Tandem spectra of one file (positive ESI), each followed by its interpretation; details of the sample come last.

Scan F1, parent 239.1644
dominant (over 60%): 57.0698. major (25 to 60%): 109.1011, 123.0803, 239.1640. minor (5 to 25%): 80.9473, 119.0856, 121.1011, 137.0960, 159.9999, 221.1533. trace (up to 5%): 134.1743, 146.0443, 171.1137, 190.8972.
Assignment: Ion formula C14H23O3+; adduct and structure open. Confidence 1.00. Elutes at 13.2 min.
Fragment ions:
- m/z 57.0698 C4H9+ loss of C10H14O3
- m/z 109.1011 C8H13+ loss of C6H10O3
- m/z 119.0856 C9H11+ loss of C5H12O3
- m/z 121.1011 C9H13+ loss of C5H10O3
- m/z 123.0803 C8H11O+ loss of C6H12O2
- m/z 137.0960 C9H13O+ loss of C5H10O2
- m/z 221.1533 C14H21O2+ loss of H2O
- m/z 239.1640 precursor

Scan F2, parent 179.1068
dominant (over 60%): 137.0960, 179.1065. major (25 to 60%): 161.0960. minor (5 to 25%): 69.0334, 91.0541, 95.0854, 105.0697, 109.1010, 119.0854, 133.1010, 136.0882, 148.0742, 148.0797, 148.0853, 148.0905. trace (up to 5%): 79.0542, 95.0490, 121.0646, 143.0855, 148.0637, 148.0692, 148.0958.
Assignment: Ion formula C11H15O2+; adduct and structure open. Likely class: Organooxygen compounds. Confidence 1.00. Elutes at 13.6 min.
Fragment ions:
- m/z 69.0334 C4H5O+ loss of C7H10O
- m/z 79.0542 C6H7+ loss of C5H8O2
- m/z 91.0541 C7H7+ loss of C4H8O2
- m/z 95.0490 C6H7O+ loss of C5H8O
- m/z 95.0854 C7H11+ loss of C4H4O2
- m/z 105.0697 C8H9+ loss of C3H6O2
- m/z 109.1010 C8H13+ loss of C3H2O2
- m/z 119.0854 C9H11+ loss of C2H4O2
- m/z 121.0646 C8H9O+ loss of C3H6O
- m/z 133.1010 C10H13+ loss of CH2O2
- m/z 137.0960 C9H13O+ loss of C2H2O
- m/z 143.0855 C11H11+ loss of 2 H2O
- m/z 161.0960 C11H13O+ loss of H2O
- m/z 179.1065 precursor

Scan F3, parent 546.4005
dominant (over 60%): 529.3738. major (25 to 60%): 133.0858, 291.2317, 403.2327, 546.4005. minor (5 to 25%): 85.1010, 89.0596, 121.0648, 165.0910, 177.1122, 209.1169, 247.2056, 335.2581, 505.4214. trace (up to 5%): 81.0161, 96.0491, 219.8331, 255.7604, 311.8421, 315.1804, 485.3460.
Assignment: C29H56NO8+; most likely C29H52O8 as [M+NH4]+. No structure assigned. Confidence 0.98. Elutes at 15.2 min.
Possible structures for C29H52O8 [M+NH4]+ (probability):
- 31% CCCCCCC(C)(C)c1ccc(OCCOCCOCCOCCOCCOCCOCCO)cc1
- 15% CCCCCCCCCc1ccc(OCCOCCOCCOCCOCCOCCOCCO)cc1
- 5% CCC(C)CCC(CC)c1ccc(OCCOCCOCCOCCOCCOCCOCCO)cc1
- 4% CC(C)CCCCCCc1ccc(OCCOCCOCCOCCOCCOCCOCCO)cc1
- 45% something else
Fragment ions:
- m/z 85.1010 C6H13+
- m/z 121.0648 C8H9O+
- m/z 165.0910 C10H13O2+
- m/z 209.1169 C12H17O3+
- m/z 247.2056 C17H27O+
- m/z 291.2317 C19H31O2+
- m/z 315.1804 C16H27O6+
- m/z 403.2327 C20H35O8+ loss of C9H21N
- m/z 529.3738 C29H53O8+ loss of NH3
- m/z 546.4005 precursor

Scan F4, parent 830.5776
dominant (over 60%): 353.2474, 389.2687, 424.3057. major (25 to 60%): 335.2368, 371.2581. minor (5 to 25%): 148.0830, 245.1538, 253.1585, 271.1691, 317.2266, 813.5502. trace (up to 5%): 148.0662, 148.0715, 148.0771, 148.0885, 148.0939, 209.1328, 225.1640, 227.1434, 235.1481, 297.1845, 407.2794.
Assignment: Ion formula C48H80NO10+; adduct and structure open. This ion alone may not settle the call. Confidence 0.92. Elutes at 12.6 min.
Fragment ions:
- m/z 227.1434 C16H19O+
- m/z 235.1481 C18H19+
- m/z 245.1538 C16H21O2+
- m/z 253.1585 C18H21O+
- m/z 271.1691 C18H23O2+
- m/z 317.2266 C24H29+
- m/z 335.2368 C24H31O+
- m/z 353.2474 C24H33O2+
- m/z 371.2581 C24H35O3+
- m/z 389.2687 C24H37O4+
- m/z 407.2794 C24H39O5+
- m/z 424.3057 C24H42NO5+
- m/z 813.5502 C48H77O10+ loss of NH3

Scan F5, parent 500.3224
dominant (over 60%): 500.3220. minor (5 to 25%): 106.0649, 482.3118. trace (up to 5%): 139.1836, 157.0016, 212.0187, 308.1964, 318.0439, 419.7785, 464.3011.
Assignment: Level 4: C26H45NO8 | [M+H]+. Elutes at 14.4 min.
Fragment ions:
- m/z 106.0649 C7H8N+
- m/z 212.0187 C8H6NO6+
- m/z 464.3011 C26H42NO6+ loss of 2 H2O
- m/z 482.3118 C26H44NO7+ loss of H2O
- m/z 500.3220 precursor

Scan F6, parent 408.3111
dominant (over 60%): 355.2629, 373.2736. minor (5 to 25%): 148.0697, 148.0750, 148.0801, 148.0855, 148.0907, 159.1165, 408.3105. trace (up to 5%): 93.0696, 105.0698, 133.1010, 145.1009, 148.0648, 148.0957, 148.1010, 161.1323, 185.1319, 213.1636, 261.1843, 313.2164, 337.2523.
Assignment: Ion formula C24H42NO4+; adduct and structure open. Confidence 1.00. Elutes at 14.3 min.
Possible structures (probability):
- 20% 7alpha-hydroxy-3-oxo-5beta-cholan-24-oate, CC(CCC(=O)O)C1CCC2C3C(O)CC4CC(=O)CCC4(C)C3CCC12C as [M+NH4]+
- 17% Apocholic acid, CC(CCC(=O)O)C1CCC2=C3CCC4CC(O)CCC4(C)C3CC(O)C21C as [M+NH4]+
- 3% CC(CCC(=O)O)C1CCC2C3C(O)CC4CC(N)CCC4(C)C3CC(O)C12C as [M+H]+
- 60% something else
Fragment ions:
- m/z 159.1165 C12H15+
- m/z 355.2629 C24H35O2+ loss of 2 H2O + NH3
- m/z 373.2736 C24H37O3+ loss of H2O + NH3
- m/z 408.3105 precursor

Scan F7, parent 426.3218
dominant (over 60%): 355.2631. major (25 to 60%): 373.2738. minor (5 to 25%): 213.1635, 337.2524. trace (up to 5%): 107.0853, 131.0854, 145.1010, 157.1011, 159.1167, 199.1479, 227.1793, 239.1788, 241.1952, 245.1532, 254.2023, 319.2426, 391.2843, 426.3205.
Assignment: C24H40O5, seen as [M+NH4]+. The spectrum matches cholic acid, CC(CCC(=O)O)C1CCC2C3C(O)CC4CC(O)CCC4(C)C3CC(O)C12C (MSI level 2). Belongs to Lipids and lipid-like molecules / Steroids and steroid derivatives. Elutes at 13.6 min.
Fragment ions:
- m/z 107.0853 C8H11+
- m/z 145.1010 C11H13+
- m/z 159.1167 C12H15+
- m/z 199.1479 C15H19+
- m/z 213.1635 C16H21+
- m/z 227.1793 C17H23+ loss of C7H21NO5
- m/z 337.2524 C24H33O+ loss of H11NO4
- m/z 355.2631 C24H35O2+ loss of H9NO3
- m/z 373.2738 C24H37O3+ loss of 2 H2O + NH3
- m/z 391.2843 C24H39O4+ loss of H2O + NH3
- m/z 426.3205 precursor

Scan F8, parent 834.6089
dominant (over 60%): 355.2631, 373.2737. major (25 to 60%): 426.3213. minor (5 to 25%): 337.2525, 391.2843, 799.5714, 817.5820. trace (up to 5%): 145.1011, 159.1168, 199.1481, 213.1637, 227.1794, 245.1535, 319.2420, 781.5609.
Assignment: Ion formula C48H84NO10+; adduct and structure open. Confidence 0.95. Elutes at 13.4 min.
Fragment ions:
- m/z 337.2525 C24H33O+
- m/z 355.2631 C24H35O2+
- m/z 373.2737 C24H37O3+
- m/z 391.2843 C24H39O4+
- m/z 426.3213 C24H44NO5+
- m/z 799.5714 C48H79O9+ loss of H2O + NH3
- m/z 817.5820 C48H81O10+ loss of NH3

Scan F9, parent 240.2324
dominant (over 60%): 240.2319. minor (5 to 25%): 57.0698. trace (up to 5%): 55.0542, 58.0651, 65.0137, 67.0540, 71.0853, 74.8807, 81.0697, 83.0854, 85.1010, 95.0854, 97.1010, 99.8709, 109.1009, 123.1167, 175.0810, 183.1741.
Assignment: Ion formula C15H30NO+; adduct and structure open. Confidence 1.00. Elutes at 13.3 min.
Fragment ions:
- m/z 55.0542 C4H7+ loss of C11H23NO
- m/z 57.0698 C4H9+ loss of C11H21NO
- m/z 58.0651 C3H8N+ loss of C12H22O
- m/z 67.0540 C5H7+ loss of C10H23NO
- m/z 71.0853 C5H11+ loss of C10H19NO
- m/z 81.0697 C6H9+ loss of C9H21NO
- m/z 83.0854 C6H11+ loss of C9H19NO
- m/z 85.1010 C6H13+ loss of C9H17NO
- m/z 95.0854 C7H11+ loss of C8H19NO
- m/z 97.1010 C7H13+ loss of C8H17NO
- m/z 109.1009 C8H13+ loss of C7H17NO
- m/z 123.1167 C9H15+ loss of C6H15NO
- m/z 183.1741 C12H23O+ loss of C3H7N
- m/z 240.2319 precursor

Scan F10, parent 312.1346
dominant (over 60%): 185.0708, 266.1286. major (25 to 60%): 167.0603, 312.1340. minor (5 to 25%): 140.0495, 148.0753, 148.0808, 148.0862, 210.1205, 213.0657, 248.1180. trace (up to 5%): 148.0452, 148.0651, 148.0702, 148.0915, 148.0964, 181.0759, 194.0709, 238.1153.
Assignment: C17H18N3O3+; most likely C17H17N3O3 as [M+H]+. No structure assigned. Confidence 0.96. Elutes at 13.9 min.
Possible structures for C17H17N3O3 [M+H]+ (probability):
- 31% CC(C)C(NC(=O)c1cc2c(cn1)[nH]c1ccccc12)C(=O)O
- 9% CC(C)C(NC(=O)c1nccc2c1[nH]c1ccccc12)C(=O)O (in silico)
- 60% something else
Fragment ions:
- m/z 140.0495 C10H6N+ loss of C7H12N2O3
- m/z 167.0603 C11H7N2+ loss of C6H11NO3
- m/z 185.0708 C11H9N2O+ loss of C6H9NO2
- m/z 213.0657 C12H9N2O2+ loss of C5H9NO
- m/z 248.1180 C16H14N3+ loss of CH2O2 + H2O
- m/z 266.1286 C16H16N3O+ loss of CH2O2
- m/z 312.1340 precursor

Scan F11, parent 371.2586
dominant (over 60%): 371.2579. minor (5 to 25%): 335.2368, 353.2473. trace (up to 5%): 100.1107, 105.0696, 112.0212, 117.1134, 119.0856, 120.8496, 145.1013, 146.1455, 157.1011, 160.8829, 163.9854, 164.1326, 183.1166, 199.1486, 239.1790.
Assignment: Ion formula C24H35O3+; adduct and structure open. Confidence 0.97. Elutes at 13.3 min.
Fragment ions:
- m/z 105.0696 C8H9+
- m/z 119.0856 C9H11+
- m/z 145.1013 C11H13+
- m/z 157.1011 C12H13+
- m/z 183.1166 C14H15+ loss of C10H20O3
- m/z 199.1486 C15H19+ loss of C9H16O3
- m/z 239.1790 C18H23+ loss of C6H12O3
- m/z 335.2368 C24H31O+ loss of 2 H2O
- m/z 353.2473 C24H33O2+ loss of H2O
- m/z 371.2579 precursor

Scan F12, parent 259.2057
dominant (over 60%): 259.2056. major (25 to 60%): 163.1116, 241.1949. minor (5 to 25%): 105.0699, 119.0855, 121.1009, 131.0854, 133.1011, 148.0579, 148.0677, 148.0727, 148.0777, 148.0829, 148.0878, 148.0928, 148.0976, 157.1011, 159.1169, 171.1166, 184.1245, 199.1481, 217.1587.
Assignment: Ion formula C18H27O+; adduct and structure open. Confidence 1.00. Elutes at 15.1 min.
Fragment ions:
- m/z 105.0699 C8H9+ loss of C10H18O
- m/z 119.0855 C9H11+ loss of C9H16O
- m/z 121.1009 C9H13+ loss of C9H14O
- m/z 131.0854 C10H11+ loss of C8H16O
- m/z 133.1011 C10H13+ loss of C8H14O
- m/z 157.1011 C12H13+ loss of C6H14O
- m/z 159.1169 C12H15+ loss of C6H12O
- m/z 163.1116 C11H15O+ loss of C7H12
- m/z 171.1166 C13H15+ loss of C5H12O
- m/z 184.1245 C14H16+•
- m/z 199.1481 C15H19+ loss of C3H8O
- m/z 217.1587 C15H21O+ loss of C3H6
- m/z 241.1949 C18H25+ loss of H2O
- m/z 259.2056 precursor

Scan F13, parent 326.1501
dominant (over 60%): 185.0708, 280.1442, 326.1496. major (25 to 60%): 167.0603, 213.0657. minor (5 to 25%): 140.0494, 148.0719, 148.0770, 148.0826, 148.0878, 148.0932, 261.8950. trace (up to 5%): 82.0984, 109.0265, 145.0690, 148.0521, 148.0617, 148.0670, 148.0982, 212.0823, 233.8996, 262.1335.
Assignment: C18H20N3O3+; most likely C18H19N3O3 as [M+H]+. No structure assigned. Confidence 0.96. Elutes at 14.3 min.
Possible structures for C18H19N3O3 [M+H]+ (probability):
- 5% CCC(C)C(NC(=O)c1cc2c(cn1)[nH]c1ccccc12)C(=O)O
- 4% CC(C)CC(NC(=O)c1nccc2c1[nH]c1ccccc12)C(=O)O (in silico)
- 3% CC(C)CC(NC(=O)c1cc2c(cn1)[nH]c1ccccc12)C(=O)O
- 88% something else
Fragment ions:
- m/z 140.0494 C10H6N+ loss of C8H14N2O3
- m/z 167.0603 C11H7N2+ loss of C7H13NO3
- m/z 185.0708 C11H9N2O+ loss of C7H11NO2
- m/z 212.0823 C12H10N3O+ loss of C6H10O2
- m/z 213.0657 C12H9N2O2+ loss of C6H11NO
- m/z 280.1442 C17H18N3O+ loss of CH2O2
- m/z 326.1496 precursor

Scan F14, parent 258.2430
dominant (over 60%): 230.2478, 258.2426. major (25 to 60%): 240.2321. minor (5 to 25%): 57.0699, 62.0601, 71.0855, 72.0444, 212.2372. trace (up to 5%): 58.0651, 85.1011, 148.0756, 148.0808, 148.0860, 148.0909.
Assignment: C15H32NO2+; most likely C15H31NO2 as [M+H]+. No structure assigned. Likely class: Carboxylic acids and derivatives. Confidence 0.92. Elutes at 14.9 min.
Possible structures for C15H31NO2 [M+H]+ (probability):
- 20% CCCCCCCCCCCCN(C=O)CCO (in silico)
- 80% something else
Fragment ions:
- m/z 57.0699 C4H9+
- m/z 62.0601 C2H8NO+ loss of C13H24O
- m/z 71.0855 C5H11+ loss of C10H21NO2
- m/z 72.0444 C3H6NO+ loss of C12H26O
- m/z 212.2372 C14H30N+ loss of CH2O2
- m/z 230.2478 C14H32NO+ loss of CO
- m/z 240.2321 C15H30NO+ loss of H2O
- m/z 258.2426 precursor

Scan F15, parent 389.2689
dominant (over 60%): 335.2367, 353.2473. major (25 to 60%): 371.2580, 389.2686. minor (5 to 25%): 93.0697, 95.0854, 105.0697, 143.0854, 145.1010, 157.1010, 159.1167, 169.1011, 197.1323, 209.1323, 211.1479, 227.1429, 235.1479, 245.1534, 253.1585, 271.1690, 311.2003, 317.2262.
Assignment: Ion formula C24H37O4+; adduct and structure open. Likely class: Steroids and steroid derivatives. Confidence 1.00. Elutes at 12.6 min.
Fragment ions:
- m/z 93.0697 C7H9+
- m/z 95.0854 C7H11+
- m/z 105.0697 C8H9+
- m/z 143.0854 C11H11+
- m/z 145.1010 C11H13+
- m/z 157.1010 C12H13+
- m/z 159.1167 C12H15+
- m/z 169.1011 C13H13+
- m/z 197.1323 C15H17+ loss of C9H20O4
- m/z 209.1323 C16H17+ loss of C8H20O4
- m/z 211.1479 C16H19+ loss of C8H18O4
- m/z 227.1429 C16H19O+ loss of C8H18O3
- m/z 245.1534 C16H21O2+ loss of C8H16O2
- m/z 271.1690 C18H23O2+ loss of C6H14O2
- m/z 311.2003 C21H27O2+ loss of C3H10O2
- m/z 317.2262 C24H29+ loss of H8O4
- m/z 335.2367 C24H31O+ loss of 3 H2O
- m/z 353.2473 C24H33O2+ loss of 2 H2O
- m/z 371.2580 C24H35O3+ loss of H2O
- m/z 389.2686 precursor

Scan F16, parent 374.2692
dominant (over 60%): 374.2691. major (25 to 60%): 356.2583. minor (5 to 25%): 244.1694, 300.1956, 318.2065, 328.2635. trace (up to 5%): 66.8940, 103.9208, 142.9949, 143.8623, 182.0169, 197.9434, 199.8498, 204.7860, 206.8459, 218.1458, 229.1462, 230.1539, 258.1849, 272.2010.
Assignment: C23H36NO3+; most likely C23H35NO3 as [M+H]+. No structure assigned. Confidence 0.84. Elutes at 15.5 min.
Fragment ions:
- m/z 229.1462 C15H19NO+•
- m/z 230.1539 C15H20NO+ loss of C8H16O2
- m/z 244.1694 C16H22NO+ loss of C7H14O2
- m/z 258.1849 C17H24NO+ loss of C6H12O2
- m/z 272.2010 C18H26NO+ loss of C5H10O2
- m/z 300.1956 C19H26NO2+ loss of C4H10O
- m/z 318.2065 C19H28NO3+ loss of C4H8
- m/z 328.2635 C22H34NO+ loss of CH2O2
- m/z 356.2583 C23H34NO2+ loss of H2O
- m/z 374.2691 precursor

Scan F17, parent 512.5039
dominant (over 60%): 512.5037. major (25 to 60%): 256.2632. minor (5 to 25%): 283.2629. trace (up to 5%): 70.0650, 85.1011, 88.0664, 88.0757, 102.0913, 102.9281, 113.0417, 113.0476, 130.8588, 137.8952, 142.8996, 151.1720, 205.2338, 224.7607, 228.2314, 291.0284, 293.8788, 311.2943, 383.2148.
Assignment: Ion formula C32H66NO3+; adduct and structure open. Confidence 0.99. Elutes at 15.0 min.
Fragment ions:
- m/z 70.0650 C4H8N+
- m/z 85.1011 C6H13+
- m/z 88.0757 C4H10NO+
- m/z 102.0913 C5H12NO+
- m/z 228.2314 C14H30NO+
- m/z 256.2632 C16H34NO+
- m/z 283.2629 C18H35O2+
- m/z 311.2943 C20H39O2+
- m/z 512.5037 precursor

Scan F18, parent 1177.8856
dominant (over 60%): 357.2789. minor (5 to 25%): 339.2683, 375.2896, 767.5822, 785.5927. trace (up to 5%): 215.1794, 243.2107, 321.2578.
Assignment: Unknown. Elutes at 14.5 min.

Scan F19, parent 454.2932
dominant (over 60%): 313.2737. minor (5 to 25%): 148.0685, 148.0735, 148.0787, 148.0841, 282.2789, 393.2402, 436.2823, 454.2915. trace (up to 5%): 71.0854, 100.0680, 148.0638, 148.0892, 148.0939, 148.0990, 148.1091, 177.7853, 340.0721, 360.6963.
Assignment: Lipid: LPE 16:0 (C21H44NO7P, [M+H]+). Elutes at 14.9 min.
Fragment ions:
- m/z 282.2789 C18H36NO+ loss of C3H9O6P
- m/z 313.2737 C19H37O3+ loss of C2H8NO4P
- m/z 393.2402 C19H38O6P+ loss of C2H7NO
- m/z 436.2823 C21H43NO6P+ loss of H2O
- m/z 454.2915 precursor

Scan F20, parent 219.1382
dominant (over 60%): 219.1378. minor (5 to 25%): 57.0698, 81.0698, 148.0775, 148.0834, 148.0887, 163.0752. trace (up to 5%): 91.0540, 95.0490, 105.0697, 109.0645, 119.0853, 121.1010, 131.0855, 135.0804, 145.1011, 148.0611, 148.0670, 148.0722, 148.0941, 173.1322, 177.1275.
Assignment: Ion formula C14H19O2+; adduct and structure open. Confidence 0.98. Elutes at 13.0 min.
Fragment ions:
- m/z 57.0698 C4H9+ loss of C10H10O2
- m/z 81.0698 C6H9+ loss of C8H10O2
- m/z 91.0540 C7H7+ loss of C7H12O2
- m/z 95.0490 C6H7O+ loss of C8H12O
- m/z 105.0697 C8H9+ loss of C6H10O2
- m/z 109.0645 C7H9O+ loss of C7H10O
- m/z 119.0853 C9H11+ loss of C5H8O2
- m/z 121.1010 C9H13+ loss of C5H6O2
- m/z 131.0855 C10H11+ loss of C4H8O2
- m/z 135.0804 C9H11O+ loss of C5H8O
- m/z 145.1011 C11H13+ loss of C3H6O2
- m/z 163.0752 C10H11O2+ loss of C4H8
- m/z 173.1322 C13H17+ loss of CH2O2
- m/z 177.1275 C12H17O+ loss of C2H2O
- m/z 219.1378 precursor

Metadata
Source: Escherichia coli
Mass spectrometer: Orbitrap Fusion Lumos
Preparation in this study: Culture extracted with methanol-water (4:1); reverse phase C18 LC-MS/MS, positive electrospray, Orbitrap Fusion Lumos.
Run details: bile acid set: unconjugated (CD); treatment: untreated; material: bacterial culture; extract: methanol-water (4:1); method: C18 reverse phase, positive ESI, Orbitrap Fusion Lumos; strain: BL21(DE3); genotype: expressing Bifidobacterium bile salt hydrolase
Study: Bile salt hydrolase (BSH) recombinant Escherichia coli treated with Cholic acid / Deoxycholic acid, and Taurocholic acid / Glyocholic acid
